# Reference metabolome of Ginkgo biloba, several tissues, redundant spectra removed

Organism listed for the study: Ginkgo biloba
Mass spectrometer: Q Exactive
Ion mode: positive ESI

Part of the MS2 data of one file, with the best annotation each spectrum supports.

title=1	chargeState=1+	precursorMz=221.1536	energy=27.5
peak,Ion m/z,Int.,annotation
1,67.0550,23,C5H7+ loss of C9H14O2
2,69.0706,20,C5H9+ loss of C9H12O2
3,79.0549,28,C6H7+ loss of C8H14O2
4,81.0705,36,C6H9+ loss of C8H12O2
5,91.0548,73,C7H7+ loss of C7H14O2
6,93.0703,34,C7H9+ loss of C7H12O2
7,95.0860,20,C7H11+ loss of C7H10O2
8,105.0703,100,C8H9+ loss of C6H12O2
9,107.0859,20,C8H11+ loss of C6H10O2
10,119.0857,94,C9H11+ loss of C5H10O2
11,133.0650,17,C9H9O+ loss of C5H12O
12,133.1015,30,C10H13+ loss of C4H8O2
13,147.0804,21,C10H11O+ loss of C4H10O
14,159.1168,16,C12H15+ loss of C2H6O2
15,161.1326,98,C12H17+ loss of C2H4O2
16,175.1484,22,C13H19+ loss of CH2O2
17,203.1436,22,C14H19O+ loss of H2O
18,221.1532,62,C14H21O2+ (precursor)
$$$$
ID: The ion is C14H21O2+.

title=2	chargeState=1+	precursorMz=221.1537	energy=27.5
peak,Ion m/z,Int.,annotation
1,56.9656,40,
2,67.0551,26,C5H7+ loss of C9H14O2
3,79.0547,24,C6H7+ loss of C8H14O2
4,81.0706,41,C6H9+ loss of C8H12O2
5,91.0547,57,C7H7+ loss of C7H14O2
6,93.0704,37,C7H9+ loss of C7H12O2
7,98.9758,98,
8,105.0703,89,C8H9+ loss of C6H12O2
9,116.9862,68,
10,119.0858,72,C9H11+ loss of C5H10O2
11,133.1014,37,C10H13+ loss of C4H8O2
12,134.9966,45,
13,140.0019,88,
14,158.0124,75,
15,161.1325,100,C12H17+ loss of C2H4O2
16,181.0284,77,
17,203.1434,23,C14H19O+ loss of H2O
18,221.1534,50,C14H21O2+ (precursor)
$$$$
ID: The ion is C14H21O2+.

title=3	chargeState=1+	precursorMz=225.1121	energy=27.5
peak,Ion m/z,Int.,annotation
1,67.0549,11,C5H7+ loss of C7H10O4
2,69.0341,13,C4H5O+ loss of C8H12O3
3,91.0547,69,C7H7+ loss of C5H10O4
4,93.0702,8,C7H9+ loss of C5H8O4
5,95.0496,22,C6H7O+ loss of C6H10O3
6,97.0288,52,C5H5O2+ loss of C7H12O2
7,97.0652,13,C6H9O+ loss of C6H8O3
8,101.9504,8,
9,105.0702,16,C8H9+ loss of C4H8O4
10,109.1014,23,C8H13+ loss of C4H4O4
11,117.0702,9,C9H9+ loss of C3H8O4
12,119.0857,87,C9H11+ loss of C3H6O4
13,147.0804,100,C10H11O+ loss of C2H6O3
14,165.0910,27,C10H13O2+ loss of C2H4O2
15,175.0754,51,C11H11O2+ loss of CH6O2
16,184.0031,7,
17,193.0859,14,C11H13O3+ loss of CH4O
18,207.1013,7,C12H15O3+ loss of H2O
$$$$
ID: C12H17O4+; most likely C12H16O4 as [M+H]+. No structure assigned.
Chance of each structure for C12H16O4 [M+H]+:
0.07 methyl (E)-7-(5-oxo-2H-furan-3-yl)hept-2-enoate, COC(=O)C=CCCCCC1=CC(=O)OC1
0.03 COC(=O)C=C1C(=O)OC2(C)CCCCC12
0.90 other

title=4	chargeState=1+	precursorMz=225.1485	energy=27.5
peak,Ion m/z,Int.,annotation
1,55.0551,100,C4H7+ loss of C9H14O3
2,67.0550,34,C5H7+ loss of C8H14O3
3,69.0342,54,C4H5O+ loss of C9H16O2
4,72.0814,32,
5,81.0342,30,C5H5O+ loss of C8H16O2
6,81.0705,30,C6H9+ loss of C7H12O3
7,83.0497,74,C5H7O+ loss of C8H14O2
8,85.0654,50,C5H9O+ loss of C8H12O2
9,95.0497,39,C6H7O+ loss of C7H14O2
10,95.0861,54,C7H11+ loss of C6H10O3
11,105.0702,34,C8H9+ loss of C5H12O3
12,107.0492,34,C7H7O+ loss of C6H14O2
13,107.0859,33,C8H11+ loss of C5H10O3
14,109.0651,28,C7H9O+ loss of C6H12O2
15,109.1015,47,C8H13+ loss of C5H8O3
16,119.0860,31,C9H11+ loss of C4H10O3
17,136.0619,29,
18,153.0911,46,C9H13O2+ loss of C4H8O
$$$$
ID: C13H21O3+; most likely C13H20O3 as [M+H]+. No structure assigned.

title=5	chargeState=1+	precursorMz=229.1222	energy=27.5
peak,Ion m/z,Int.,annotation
1,55.0187,14,C3H3O+ loss of C12H14O
2,81.0341,47,C5H5O+ loss of C10H12O
3,81.0706,15,C6H9+ loss of C9H8O2
4,91.0549,24,C7H7+ loss of C8H10O2
5,105.0706,17,C8H9+ loss of C7H8O2
6,128.0626,15,C10H8+•
7,131.0858,30,C10H11+ loss of C5H6O2
8,143.0860,23,C11H11+ loss of C4H6O2
9,145.0646,31,C10H9O+ loss of C5H8O
10,147.0811,19,C10H11O+ loss of C5H6O
11,155.0861,20,C12H11+ loss of C3H6O2
12,159.0810,17,C11H11O+ loss of C4H6O
13,168.0943,15,C13H12+•
14,173.0607,15,C11H9O2+ loss of C4H8
15,183.1166,53,C14H15+ loss of CH2O2
16,187.0764,14,C12H11O2+ loss of C3H6
17,201.1274,33,C14H17O+ loss of CO
18,229.1218,100,C15H17O2+ (precursor)
$$$$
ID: The ion is C15H17O2+.

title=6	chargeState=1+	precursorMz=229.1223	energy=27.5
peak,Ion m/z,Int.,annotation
1,56.9656,17,
2,67.0551,17,C5H7+ loss of C10H10O2
3,93.0701,15,C7H9+ loss of C8H8O2
4,105.0707,26,C8H9+ loss of C7H8O2
5,128.0621,36,C10H8+•
6,131.0855,20,C10H11+ loss of C5H6O2
7,141.0699,23,C11H9+ loss of C4H8O2
8,142.0781,34,C11H10+•
9,143.0854,49,C11H11+ loss of C4H6O2
10,145.0651,36,C10H9O+ loss of C5H8O
11,153.0701,22,C12H9+ loss of C3H8O2
12,155.0856,51,C12H11+ loss of C3H6O2
13,157.1012,30,C12H13+ loss of C3H4O2
14,168.0936,46,C13H12+•
15,169.0654,22,C12H9O+ loss of C3H8O
16,183.1166,100,C14H15+ loss of CH2O2
17,211.1102,28,
18,229.1225,97,C15H17O2+ (precursor)
$$$$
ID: The ion is C15H17O2+.

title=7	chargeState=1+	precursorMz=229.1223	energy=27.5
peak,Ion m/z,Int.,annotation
1,67.0550,9,C5H7+ loss of C10H10O2
2,69.0341,8,C4H5O+ loss of C11H12O
3,81.0338,12,C5H5O+ loss of C10H12O
4,81.0703,11,C6H9+ loss of C9H8O2
5,91.0547,23,C7H7+ loss of C8H10O2
6,95.0132,100,C5H3O2+ loss of C10H14
7,117.0705,7,C9H9+ loss of C6H8O2
8,119.0859,7,C9H11+ loss of C6H6O2
9,129.0700,11,C10H9+ loss of C5H8O2
10,131.0852,12,C10H11+ loss of C5H6O2
11,145.0645,14,C10H9O+ loss of C5H8O
12,147.0808,9,C10H11O+ loss of C5H6O
13,155.0853,9,C12H11+ loss of C3H6O2
14,159.0809,16,C11H11O+ loss of C4H6O
15,161.0958,8,C11H13O+ loss of C4H4O
16,196.0883,7,
17,201.1283,13,C14H17O+ loss of CO
18,229.1221,87,C15H17O2+ (precursor)
$$$$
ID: The ion is C15H17O2+.
Chance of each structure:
0.16 CC(C)=CC#CC(C)=CCC(=O)c1ccoc1 as [M+H]+ (in silico)
0.06 1-(furan-3-yl)-4,8-dimethylnona-4,7-diene-1,6-dione, CC(C)=CC(=O)C=C(C)CCC(=O)c1ccoc1 as [M+H-H2O]+
0.78 other

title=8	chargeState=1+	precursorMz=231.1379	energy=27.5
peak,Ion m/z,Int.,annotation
1,57.0707,47,C4H9+ loss of C11H10O2
2,67.0548,6,C5H7+ loss of C10H12O2
3,79.0546,7,C6H7+ loss of C9H12O2
4,81.0705,8,C6H9+ loss of C9H10O2
5,85.0654,19,C5H9O+ loss of C10H10O
6,91.0547,8,C7H7+ loss of C8H12O2
7,95.0860,23,C7H11+ loss of C8H8O2
8,105.0699,5,C8H9+ loss of C7H10O2
9,109.0648,5,C7H9O+ loss of C8H10O
10,119.0858,12,C9H11+ loss of C6H8O2
11,121.0649,17,C8H9O+ loss of C7H10O
12,125.0599,4,C7H9O2+ loss of C8H10
13,135.0442,56,C8H7O2+ loss of C7H12
14,147.0804,50,C10H11O+ loss of C5H8O
15,171.0802,4,C12H11O+ loss of C3H8O
16,173.0958,7,C12H13O+ loss of C3H6O
17,175.0753,24,C11H11O2+ loss of C4H8
18,231.1379,100,C15H19O2+ (precursor)
$$$$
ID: The ion is C15H19O2+.

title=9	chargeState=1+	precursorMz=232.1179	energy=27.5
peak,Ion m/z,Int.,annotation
1,69.0342,5,C4H5O+ loss of C6H13NO4
2,70.0659,5,C4H8N+ loss of C6H10O5
3,71.0498,18,C4H7O+ loss of C6H11NO4
4,81.0341,8,C5H5O+ loss of C5H13NO4
5,84.0449,20,C4H6NO+ loss of C6H12O4
6,88.0762,5,C4H10NO+ loss of C6H8O4
7,96.0448,77,C5H6NO+ loss of C5H12O4
8,97.0290,10,C5H5O2+ loss of C5H13NO3
9,98.0605,14,C5H8NO+ loss of C5H10O4
10,99.0445,7,C5H7O2+ loss of C5H11NO3
11,109.0290,8,C6H5O2+ loss of C4H13NO3
12,126.0551,89,C6H8NO2+ loss of C4H10O3
13,144.0655,100,C6H10NO3+ loss of C4H8O2
14,154.0864,4,C8H12NO2+ loss of C2H6O3
15,166.0863,63,C9H12NO2+ loss of CH6O3
16,196.0975,8,C10H14NO3+ loss of 2 H2O
17,214.1080,14,C10H16NO4+ loss of H2O
18,232.1187,7,C10H18NO5+ (precursor)
$$$$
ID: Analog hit: N-Acetyl-D-Mannosamine | CC(O)=NC(C=O)C(O)C(O)C(O)CO | [M+H-H2O]+ | delta +28.0313 | +C2H4. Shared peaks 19, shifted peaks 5. That gives C10H18NO5+.

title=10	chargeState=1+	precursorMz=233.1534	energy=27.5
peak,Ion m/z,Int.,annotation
1,57.0706,48,C4H9+ loss of C11H12O2
2,67.0550,20,C5H7+ loss of C10H14O2
3,79.0548,24,C6H7+ loss of C9H14O2
4,81.0704,29,C6H9+ loss of C9H12O2
5,85.0653,28,C5H9O+ loss of C10H12O
6,91.0546,29,C7H7+ loss of C8H14O2
7,93.0703,22,C7H9+ loss of C8H12O2
8,95.0496,31,C6H7O+ loss of C9H14O
9,95.0859,9,C7H11+ loss of C8H10O2
10,105.0704,15,C8H9+ loss of C7H12O2
11,109.0651,10,C7H9O+ loss of C8H12O
12,109.1015,9,C8H13+ loss of C7H8O2
13,127.0754,12,C7H11O2+ loss of C8H10
14,131.0857,29,C10H11+ loss of C5H10O2
15,137.0960,52,C9H13O+ loss of C6H8O
16,153.0903,12,C9H13O2+ loss of C6H8
17,215.1427,28,C15H19O+ loss of H2O
18,233.1534,100,C15H21O2+ (precursor)
$$$$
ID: The ion is C15H21O2+.

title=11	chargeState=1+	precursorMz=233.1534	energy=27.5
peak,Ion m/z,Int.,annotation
1,57.0707,53,C4H9+ loss of C11H12O2
2,67.0549,22,C5H7+ loss of C10H14O2
3,79.0547,15,C6H7+ loss of C9H14O2
4,81.0704,72,C6H9+ loss of C9H12O2
5,83.0497,9,C5H7O+ loss of C10H14O
6,85.0654,29,C5H9O+ loss of C10H12O
7,91.0546,28,C7H7+ loss of C8H14O2
8,93.0705,19,C7H9+ loss of C8H12O2
9,95.0496,19,C6H7O+ loss of C9H14O
10,105.0703,27,C8H9+ loss of C7H12O2
11,109.0652,28,C7H9O+ loss of C8H12O
12,117.0699,9,C9H9+ loss of C6H12O2
13,131.0856,38,C10H11+ loss of C5H10O2
14,137.0961,37,C9H13O+ loss of C6H8O
15,147.0807,10,C10H11O+ loss of C5H10O
16,149.0958,13,C10H13O+ loss of C5H8O
17,215.1435,15,C15H19O+ loss of H2O
18,233.1535,100,C15H21O2+ (precursor)
$$$$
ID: The ion is C15H21O2+.

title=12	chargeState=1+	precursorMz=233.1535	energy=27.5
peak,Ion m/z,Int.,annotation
1,53.0392,4,C4H5+ loss of C11H16O2
2,55.0550,5,C4H7+ loss of C11H14O2
3,57.0707,62,C4H9+ loss of C11H12O2
4,67.0551,5,C5H7+ loss of C10H14O2
5,79.0549,17,C6H7+ loss of C9H14O2
6,81.0704,100,C6H9+ loss of C9H12O2
7,85.0655,39,C5H9O+ loss of C10H12O
8,91.0549,9,C7H7+ loss of C8H14O2
9,95.0496,15,C6H7O+ loss of C9H14O
10,95.0860,5,C7H11+ loss of C8H10O2
11,105.0703,21,C8H9+ loss of C7H12O2
12,109.0652,21,C7H9O+ loss of C8H12O
13,131.0859,37,C10H11+ loss of C5H10O2
14,137.0963,23,C9H13O+ loss of C6H8O
15,147.0807,8,C10H11O+ loss of C5H10O
16,149.0960,34,C10H13O+ loss of C5H8O
17,191.1425,9,C13H19O+ loss of C2H2O
18,233.1530,32,C15H21O2+ (precursor)
$$$$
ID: The ion is C15H21O2+.
